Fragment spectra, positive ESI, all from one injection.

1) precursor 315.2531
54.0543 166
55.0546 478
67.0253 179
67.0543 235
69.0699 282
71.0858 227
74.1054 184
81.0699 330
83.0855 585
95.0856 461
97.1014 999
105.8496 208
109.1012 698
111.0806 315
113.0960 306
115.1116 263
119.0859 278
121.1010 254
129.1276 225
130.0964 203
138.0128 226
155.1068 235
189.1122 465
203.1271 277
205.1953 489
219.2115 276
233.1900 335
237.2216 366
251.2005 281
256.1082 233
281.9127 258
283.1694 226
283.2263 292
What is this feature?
Ion C18H35O4+, likely [M+H]+ of C18H34O4; structure open. Estimated probability 0.92. tR 1381 s.
Annotated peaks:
- 55.0546: C4H7+
- 67.0543: C5H7+
- 69.0699: C5H9+
- 71.0858: C5H11+
- 81.0699: C6H9+
- 83.0855: C6H11+
- 95.0856: C7H11+
- 97.1014: C7H13+
- 109.1012: C8H13+
- 111.0806: C7H11O+
- 113.0960: C7H13O+
- 115.1116: C7H15O+
- 119.0859: C9H11+
- 121.1010: C9H13+
- 129.1276: C8H17O+
- 155.1068: C9H15O2+
- 189.1122: C9H17O4+
- 203.1271: C10H19O4+
- 205.1953: C15H25+
- 219.2115: C16H27+ loss of C2H8O4
- 233.1900: C16H25O+ loss of C2H10O3
- 237.2216: C16H29O+ loss of C2H6O3
- 251.2005: C16H27O2+ loss of C2H8O2
- 283.2263: C17H31O3+ loss of CH4O

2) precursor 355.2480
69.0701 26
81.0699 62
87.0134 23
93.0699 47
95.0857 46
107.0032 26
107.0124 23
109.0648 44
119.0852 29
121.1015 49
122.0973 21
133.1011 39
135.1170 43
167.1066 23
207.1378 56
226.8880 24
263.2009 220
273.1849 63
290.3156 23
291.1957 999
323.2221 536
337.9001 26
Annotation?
Ion C20H35O5+, likely [M+H]+ of C20H34O5; structure open. Estimated probability 0.90. tR 1384 s.
Annotated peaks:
- 81.0699: C6H9+
- 93.0699: C7H9+
- 95.0857: C7H11+
- 109.0648: C7H9O+
- 121.1015: C9H13+
- 135.1170: C10H15+
- 207.1378: C13H19O2+
- 263.2009: C17H27O2+ loss of C3H8O3
- 273.1849: C18H25O2+ loss of C2H10O3
- 291.1957: C18H27O3+ loss of C2H8O2
- 323.2221: C19H31O4+ loss of CH4O

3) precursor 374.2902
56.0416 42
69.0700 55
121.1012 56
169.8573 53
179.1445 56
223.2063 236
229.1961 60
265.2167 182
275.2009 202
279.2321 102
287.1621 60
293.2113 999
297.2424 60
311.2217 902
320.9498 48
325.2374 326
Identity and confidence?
Ion C20H40NO5+, likely [M+NH4]+ of C20H36O5; structure open. Estimated probability 0.95. tR 1394 s.
Annotated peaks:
- 69.0700: C5H9+
- 121.1012: C9H13+
- 223.2063: C15H27O+
- 229.1961: C17H25+
- 265.2167: C17H29O2+
- 275.2009: C18H27O2+ loss of C2H13NO3
- 279.2321: C18H31O2+ loss of C2H9NO3
- 293.2113: C18H29O3+ loss of C2H11NO2
- 297.2424: C18H33O3+ loss of C2H7NO2
- 311.2217: C18H31O4+ loss of C2H9NO
- 325.2374: C19H33O4+ loss of CH7NO

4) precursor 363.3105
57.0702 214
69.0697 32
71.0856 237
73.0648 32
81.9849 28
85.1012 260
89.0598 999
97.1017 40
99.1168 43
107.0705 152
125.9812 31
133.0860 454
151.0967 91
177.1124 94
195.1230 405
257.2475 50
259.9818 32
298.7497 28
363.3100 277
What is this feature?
Neutral formula C20H42O5 ([M+H]+); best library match 3,6,9,12-Tetraoxatetracosan-1-ol, SMILES CCCCCCCCCCCCOCCOCCOCCOCCO. Branching and double-bond position are not determined by this spectrum. tR 1400 s.
Annotated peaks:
- 57.0702: C4H9+
- 69.0697: C5H9+
- 71.0856: C5H11+
- 73.0648: C4H9O+
- 85.1012: C6H13+
- 97.1017: C7H13+
- 99.1168: C7H15+
- 107.0705: C4H11O3+
- 151.0967: C6H15O4+
- 195.1230: C8H19O5+
- 257.2475: C16H33O2+
- 363.3100: C20H43O5+ precursor

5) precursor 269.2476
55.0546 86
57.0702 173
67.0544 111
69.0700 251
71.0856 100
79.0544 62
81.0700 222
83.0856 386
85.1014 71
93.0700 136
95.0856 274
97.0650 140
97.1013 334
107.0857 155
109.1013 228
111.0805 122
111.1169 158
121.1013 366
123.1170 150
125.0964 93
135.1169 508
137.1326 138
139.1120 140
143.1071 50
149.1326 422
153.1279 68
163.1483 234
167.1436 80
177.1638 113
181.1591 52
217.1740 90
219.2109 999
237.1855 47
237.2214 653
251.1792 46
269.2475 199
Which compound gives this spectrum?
Ion formula C17H33O2+; adduct and structure open. Class: Fatty Acyls. Estimated probability 1.00. tR 1401 s.
Annotated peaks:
- 55.0546: C4H7+
- 57.0702: C4H9+
- 67.0544: C5H7+
- 69.0700: C5H9+
- 71.0856: C5H11+
- 79.0544: C6H7+
- 81.0700: C6H9+
- 83.0856: C6H11+
- 85.1014: C6H13+
- 93.0700: C7H9+
- 95.0856: C7H11+
- 97.0650: C6H9O+
- 97.1013: C7H13+
- 107.0857: C8H11+
- 109.1013: C8H13+
- 111.0805: C7H11O+
- 111.1169: C8H15+
- 121.1013: C9H13+
- 123.1170: C9H15+
- 125.0964: C8H13O+
- 135.1169: C10H15+
- 137.1326: C10H17+
- 139.1120: C9H15O+
- 143.1071: C8H15O2+
- 153.1279: C10H17O+
- 167.1436: C11H19O+
- 181.1591: C12H21O+ loss of C5H12O
- 219.2109: C16H27+ loss of CH6O2
- 237.2214: C16H29O+ loss of CH4O
- 269.2475: C17H33O2+ precursor

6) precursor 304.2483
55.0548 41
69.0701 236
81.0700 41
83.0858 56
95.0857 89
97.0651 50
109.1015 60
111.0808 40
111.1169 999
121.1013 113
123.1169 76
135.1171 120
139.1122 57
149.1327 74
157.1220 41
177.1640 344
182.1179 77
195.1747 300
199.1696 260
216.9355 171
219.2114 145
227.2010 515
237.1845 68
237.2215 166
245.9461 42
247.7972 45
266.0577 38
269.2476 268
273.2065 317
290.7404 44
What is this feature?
Ion C16H34NO4+, likely [M+NH4]+ of C16H30O4; structure open. Estimated probability 0.97. tR 1401 s.
Annotated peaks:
- 55.0548: C4H7+
- 69.0701: C5H9+
- 81.0700: C6H9+
- 83.0858: C6H11+
- 95.0857: C7H11+
- 97.0651: C6H9O+
- 109.1015: C8H13+
- 111.0808: C7H11O+
- 111.1169: C8H15+
- 121.1013: C9H13+
- 123.1169: C9H15+
- 135.1171: C10H15+
- 139.1122: C9H15O+
- 149.1327: C11H17+
- 157.1220: C9H17O2+
- 177.1640: C13H21+
- 195.1747: C13H23O+
- 199.1696: C12H23O2+
- 227.2010: C14H27O2+ loss of C2H7NO2
- 237.1845: C15H25O2+ loss of CH9NO2
- 273.2065: C15H29O4+ loss of CH5N

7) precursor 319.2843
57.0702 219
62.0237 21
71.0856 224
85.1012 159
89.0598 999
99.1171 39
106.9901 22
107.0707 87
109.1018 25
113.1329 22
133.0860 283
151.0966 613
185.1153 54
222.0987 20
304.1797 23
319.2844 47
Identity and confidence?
Putatively Triethylene Glycol Monododecyl Ether (C18H38O4, [M+H]+): C(COCCO)OCCOCCCCCCCCCCCC The spectrum does not place double bonds or branches. tR 1401 s.
Annotated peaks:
- 57.0702: C4H9+
- 71.0856: C5H11+
- 85.1012: C6H13+
- 99.1171: C7H15+
- 107.0707: C4H11O3+
- 151.0966: C6H15O4+
- 319.2844: C18H39O4+ precursor

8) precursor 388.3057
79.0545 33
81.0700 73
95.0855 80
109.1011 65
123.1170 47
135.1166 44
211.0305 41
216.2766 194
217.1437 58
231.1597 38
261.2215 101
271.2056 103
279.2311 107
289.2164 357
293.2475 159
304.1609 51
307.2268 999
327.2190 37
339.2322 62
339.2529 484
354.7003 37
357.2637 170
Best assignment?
Ion C21H42NO5+, likely [M+NH4]+ of C21H38O5; structure open. Class: Fatty Acyls. Estimated probability 0.96. tR 1404 s.
Possible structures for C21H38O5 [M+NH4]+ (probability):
- dimethyl 10-oxononadecanedioate, COC(=O)CCCCCCCCC(=O)CCCCCCCCC(=O)OC: 0.17
- dimethyl 2-(7-oxooctyl)undecanedioate, COC(=O)CCCCCCCCC(CCCCCCC(C)=O)C(=O)OC: 0.07
- dimethyl 2,2,14,14-tetramethyl-8-oxopentadecanedioate, COC(=O)C(C)(C)CCCCCC(=O)CCCCCC(C)(C)C(=O)OC: 0.05
- none of these: 0.71
Annotated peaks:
- 81.0700: C6H9+
- 95.0855: C7H11+
- 109.1011: C8H13+
- 123.1170: C9H15+
- 135.1166: C10H15+
- 217.1437: C11H21O4+
- 261.2215: C18H29O+
- 271.2056: C19H27O+
- 289.2164: C19H29O2+ loss of C2H13NO3
- 293.2475: C19H33O2+ loss of C2H9NO3
- 307.2268: C19H31O3+ loss of C2H11NO2
- 339.2529: C20H35O4+ loss of CH7NO
- 357.2637: C20H37O5+ loss of CH5N

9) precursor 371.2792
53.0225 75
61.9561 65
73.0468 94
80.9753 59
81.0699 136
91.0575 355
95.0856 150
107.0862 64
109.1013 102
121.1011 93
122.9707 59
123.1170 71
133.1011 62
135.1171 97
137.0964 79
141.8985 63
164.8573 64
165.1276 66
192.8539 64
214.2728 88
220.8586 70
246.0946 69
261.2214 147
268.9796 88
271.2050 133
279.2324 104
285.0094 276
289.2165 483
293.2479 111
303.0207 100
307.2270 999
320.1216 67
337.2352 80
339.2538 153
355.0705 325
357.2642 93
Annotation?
Ion C21H39O5+, likely [M+H]+ of C21H38O5; structure open. Estimated probability 0.93. tR 1404 s.
Annotated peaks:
- 81.0699: C6H9+
- 95.0856: C7H11+
- 107.0862: C8H11+
- 109.1013: C8H13+
- 121.1011: C9H13+
- 123.1170: C9H15+
- 133.1011: C10H13+
- 135.1171: C10H15+
- 137.0964: C9H13O+
- 165.1276: C11H17O+
- 261.2214: C18H29O+
- 271.2050: C19H27O+
- 279.2324: C18H31O2+ loss of C3H8O3
- 289.2165: C19H29O2+ loss of C2H10O3
- 293.2479: C19H33O2+ loss of C2H6O3
- 307.2270: C19H31O3+ loss of C2H8O2
- 339.2538: C20H35O4+ loss of CH4O
- 357.2642: C20H37O5+ loss of CH2

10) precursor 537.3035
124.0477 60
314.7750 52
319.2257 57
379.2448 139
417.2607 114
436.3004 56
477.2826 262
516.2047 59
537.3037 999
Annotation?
Ion C27H46NaO9+, likely [M+Na]+ of C27H46O9; structure open. Estimated probability 0.96. tR 1405 s.
Annotated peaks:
- 319.2257: C18H32NaO3+
- 379.2448: C20H36NaO5+
- 417.2607: C23H38NaO5+
- 477.2826: C25H42NaO7+ loss of C2H4O2
- 537.3037: C27H46NaO9+ precursor

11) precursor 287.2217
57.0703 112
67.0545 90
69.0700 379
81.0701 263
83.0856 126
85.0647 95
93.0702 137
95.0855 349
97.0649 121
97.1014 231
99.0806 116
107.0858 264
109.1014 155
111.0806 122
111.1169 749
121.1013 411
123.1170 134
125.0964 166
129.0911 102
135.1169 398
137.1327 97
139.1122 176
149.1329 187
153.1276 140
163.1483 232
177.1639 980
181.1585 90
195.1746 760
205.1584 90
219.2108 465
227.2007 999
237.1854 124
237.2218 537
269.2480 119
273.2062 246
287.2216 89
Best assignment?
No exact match. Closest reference: 16-hydroxypalmitic acid, O=C(O)CCCCCCCCCCCCCCCO ([M+H]+ 273.2424), shifted by +13.9793 (+O -H2). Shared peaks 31, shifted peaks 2. Likely C16H30O4, observed as [M+H]+. The link is tentative. tR 1406 s.
Annotated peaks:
- 57.0703: C4H9+
- 67.0545: C5H7+
- 69.0700: C5H9+
- 81.0701: C6H9+
- 83.0856: C6H11+
- 85.0647: C5H9O+
- 93.0702: C7H9+
- 95.0855: C7H11+
- 97.0649: C6H9O+
- 97.1014: C7H13+
- 99.0806: C6H11O+
- 107.0858: C8H11+
- 109.1014: C8H13+
- 111.0806: C7H11O+
- 111.1169: C8H15+
- 121.1013: C9H13+
- 123.1170: C9H15+
- 125.0964: C8H13O+
- 129.0911: C7H13O2+
- 135.1169: C10H15+
- 137.1327: C10H17+
- 139.1122: C9H15O+
- 149.1329: C11H17+
- 153.1276: C10H17O+
- 177.1639: C13H21+
- 181.1585: C12H21O+
- 195.1746: C13H23O+ loss of C3H8O3
- 287.2216: C16H31O4+ precursor

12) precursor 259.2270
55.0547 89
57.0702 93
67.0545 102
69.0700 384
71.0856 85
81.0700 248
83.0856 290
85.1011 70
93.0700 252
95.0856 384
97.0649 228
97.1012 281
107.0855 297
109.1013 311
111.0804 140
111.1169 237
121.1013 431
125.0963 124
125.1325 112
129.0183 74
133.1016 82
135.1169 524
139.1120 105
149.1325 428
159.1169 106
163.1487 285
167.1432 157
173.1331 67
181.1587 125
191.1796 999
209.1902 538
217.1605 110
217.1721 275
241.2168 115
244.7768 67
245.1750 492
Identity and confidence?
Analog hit: Methyl 12-hydroxyoctadecanoate | CCCCCCC(O)CCCCCCCCCCC(=O)OC | [M+H]+ | delta -56.0626 | -C4H8. (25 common, 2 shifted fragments) Ion C15H31O3+, neutral C15H30O3. The scaffold is a hypothesis. tR 1406 s.
Annotated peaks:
- 55.0547: C4H7+
- 57.0702: C4H9+
- 67.0545: C5H7+
- 69.0700: C5H9+
- 71.0856: C5H11+
- 81.0700: C6H9+
- 83.0856: C6H11+
- 85.1011: C6H13+
- 93.0700: C7H9+
- 95.0856: C7H11+
- 97.0649: C6H9O+
- 97.1012: C7H13+
- 107.0855: C8H11+
- 109.1013: C8H13+
- 111.0804: C7H11O+
- 111.1169: C8H15+
- 121.1013: C9H13+
- 125.0963: C8H13O+
- 125.1325: C9H17+
- 135.1169: C10H15+
- 139.1120: C9H15O+
- 163.1487: C12H19+ loss of C3H12O3
- 181.1587: C12H21O+ loss of C3H10O2
- 191.1796: C14H23+ loss of CH8O3
- 209.1902: C14H25O+ loss of CH6O2

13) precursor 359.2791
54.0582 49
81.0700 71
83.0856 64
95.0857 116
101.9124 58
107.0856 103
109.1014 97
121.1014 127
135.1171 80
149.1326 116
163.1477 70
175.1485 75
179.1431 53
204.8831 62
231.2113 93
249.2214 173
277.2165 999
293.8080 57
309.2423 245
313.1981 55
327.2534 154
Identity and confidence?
Ion C20H39O5+, likely [M+H]+ of C20H38O5; structure open. Class: Fatty Acyls. Estimated probability 0.95. tR 1414 s.
Annotated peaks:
- 81.0700: C6H9+
- 83.0856: C6H11+
- 95.0857: C7H11+
- 107.0856: C8H11+
- 109.1014: C8H13+
- 121.1014: C9H13+
- 135.1171: C10H15+
- 149.1326: C11H17+
- 163.1477: C12H19+
- 175.1485: C13H19+
- 179.1431: C12H19O+
- 231.2113: C17H27+
- 249.2214: C17H29O+
- 277.2165: C18H29O2+ loss of C2H10O3
- 309.2423: C19H33O3+ loss of CH6O2
- 327.2534: C19H35O4+ loss of CH4O

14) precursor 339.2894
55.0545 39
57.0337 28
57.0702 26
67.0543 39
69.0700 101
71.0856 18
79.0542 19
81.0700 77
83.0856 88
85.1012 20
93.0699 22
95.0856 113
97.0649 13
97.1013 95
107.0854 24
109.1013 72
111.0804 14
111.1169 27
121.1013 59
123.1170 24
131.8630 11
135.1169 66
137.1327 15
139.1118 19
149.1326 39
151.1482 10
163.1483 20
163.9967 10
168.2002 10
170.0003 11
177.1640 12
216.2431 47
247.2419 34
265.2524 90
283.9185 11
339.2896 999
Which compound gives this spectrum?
Ion formula C21H39O3+; adduct and structure open. Class: Glycerolipids. Estimated probability 1.00. tR 1419 s.
Annotated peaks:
- 55.0545: C4H7+
- 57.0337: C3H5O+
- 57.0702: C4H9+
- 67.0543: C5H7+
- 69.0700: C5H9+
- 71.0856: C5H11+
- 79.0542: C6H7+
- 81.0700: C6H9+
- 83.0856: C6H11+
- 85.1012: C6H13+
- 93.0699: C7H9+
- 95.0856: C7H11+
- 97.0649: C6H9O+
- 97.1013: C7H13+
- 107.0854: C8H11+
- 109.1013: C8H13+
- 111.0804: C7H11O+
- 111.1169: C8H15+
- 121.1013: C9H13+
- 123.1170: C9H15+
- 135.1169: C10H15+
- 137.1327: C10H17+
- 139.1118: C9H15O+
- 149.1326: C11H17+
- 151.1482: C11H19+
- 163.1483: C12H19+
- 177.1640: C13H21+
- 247.2419: C18H31+ loss of C3H8O3
- 265.2524: C18H33O+ loss of C3H6O2
- 339.2896: C21H39O3+ precursor

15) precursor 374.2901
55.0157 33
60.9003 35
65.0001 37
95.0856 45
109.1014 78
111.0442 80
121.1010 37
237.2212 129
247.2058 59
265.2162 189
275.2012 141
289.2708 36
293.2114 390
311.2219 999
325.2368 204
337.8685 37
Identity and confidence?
Ion formula C20H40NO5+; adduct and structure open. Estimated probability 1.00. tR 1419 s.
Annotated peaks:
- 95.0856: C7H11+
- 109.1014: C8H13+
- 111.0442: C6H7O2+
- 237.2212: C16H29O+
- 247.2058: C17H27O+
- 265.2162: C17H29O2+
- 275.2012: C18H27O2+ loss of C2H13NO3
- 293.2114: C18H29O3+ loss of C2H11NO2
- 311.2219: C18H31O4+ loss of C2H9NO
- 325.2368: C19H33O4+ loss of CH7NO

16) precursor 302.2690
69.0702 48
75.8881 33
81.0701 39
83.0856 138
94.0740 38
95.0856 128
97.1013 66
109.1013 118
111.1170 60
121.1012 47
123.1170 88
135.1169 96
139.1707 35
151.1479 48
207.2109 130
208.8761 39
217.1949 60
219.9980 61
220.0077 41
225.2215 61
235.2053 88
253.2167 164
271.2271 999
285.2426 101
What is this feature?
Ion formula C17H36NO3+; adduct and structure open. Estimated probability 1.00. tR 1420 s.
Annotated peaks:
- 69.0702: C5H9+
- 83.0856: C6H11+
- 95.0856: C7H11+
- 97.1013: C7H13+
- 109.1013: C8H13+
- 111.1170: C8H15+
- 121.1012: C9H13+
- 123.1170: C9H15+
- 135.1169: C10H15+
- 151.1479: C11H19+
- 207.2109: C15H27+ loss of C2H9NO3
- 217.1949: C16H25+ loss of CH11NO3
- 225.2215: C15H29O+ loss of C2H7NO2
- 235.2053: C16H27O+ loss of CH9NO2
- 253.2167: C16H29O2+ loss of CH7NO
- 271.2271: C16H31O3+ loss of CH5N
- 285.2426: C17H33O3+ loss of NH3

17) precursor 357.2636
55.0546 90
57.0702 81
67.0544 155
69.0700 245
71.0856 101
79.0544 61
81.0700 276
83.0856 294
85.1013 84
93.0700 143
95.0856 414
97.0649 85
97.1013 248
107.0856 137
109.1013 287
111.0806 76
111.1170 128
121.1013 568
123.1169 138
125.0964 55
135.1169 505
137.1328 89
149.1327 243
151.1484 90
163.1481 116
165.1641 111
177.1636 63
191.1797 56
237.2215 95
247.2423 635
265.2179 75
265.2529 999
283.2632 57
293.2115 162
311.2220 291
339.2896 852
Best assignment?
Ion C20H37O5+, likely [M+H]+ of C20H36O5; structure open. Estimated probability 0.92. tR 1420 s.
Annotated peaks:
- 55.0546: C4H7+
- 57.0702: C4H9+
- 67.0544: C5H7+
- 69.0700: C5H9+
- 71.0856: C5H11+
- 79.0544: C6H7+
- 81.0700: C6H9+
- 83.0856: C6H11+
- 85.1013: C6H13+
- 93.0700: C7H9+
- 95.0856: C7H11+
- 97.0649: C6H9O+
- 97.1013: C7H13+
- 107.0856: C8H11+
- 109.1013: C8H13+
- 111.0806: C7H11O+
- 111.1170: C8H15+
- 121.1013: C9H13+
- 123.1169: C9H15+
- 125.0964: C8H13O+
- 135.1169: C10H15+
- 137.1328: C10H17+
- 149.1327: C11H17+
- 151.1484: C11H19+
- 163.1481: C12H19+
- 165.1641: C12H21+
- 177.1636: C13H21+
- 191.1797: C14H23+
- 237.2215: C16H29O+
- 247.2423: C18H31+
- 265.2529: C18H33O+ loss of C2H4O4
- 283.2632: C18H35O2+ loss of C2H2O3
- 293.2115: C18H29O3+ loss of C2H8O2
- 311.2220: C18H31O4+ loss of C2H6O

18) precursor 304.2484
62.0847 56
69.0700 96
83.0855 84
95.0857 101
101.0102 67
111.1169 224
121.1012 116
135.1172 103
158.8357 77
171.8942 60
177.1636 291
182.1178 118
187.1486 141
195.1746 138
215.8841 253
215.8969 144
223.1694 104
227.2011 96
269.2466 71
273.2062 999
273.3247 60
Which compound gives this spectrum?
Ion C16H34NO4+, likely [M+NH4]+ of C16H30O4; structure open. Estimated probability 0.92. tR 1423 s.
Annotated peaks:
- 69.0700: C5H9+
- 83.0855: C6H11+
- 95.0857: C7H11+
- 111.1169: C8H15+
- 121.1012: C9H13+
- 135.1172: C10H15+
- 177.1636: C13H21+
- 187.1486: C14H19+
- 195.1746: C13H23O+
- 223.1694: C14H23O2+ loss of C2H11NO2
- 227.2011: C14H27O2+ loss of C2H7NO2
- 273.2062: C15H29O4+ loss of CH5N

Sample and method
Listed for the study as a whole: Synechococcus, environmental samples
MS platform: Q Exactive HF
Study design: Interlaboratory comparison of LC-MS/MS analysis of marine dissolved organic matter (DOM) and an algae extract. Samples include an algae extract, a marine DOM sample, and mixtures of the two at different ratios, with QC mix and water blanks.
Preparation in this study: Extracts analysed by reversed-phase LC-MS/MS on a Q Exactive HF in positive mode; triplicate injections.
Method: positive mode LC-MS/MS, Q Exactive HF
Study: DOM Interlab-LCMS 2021 - Lab24
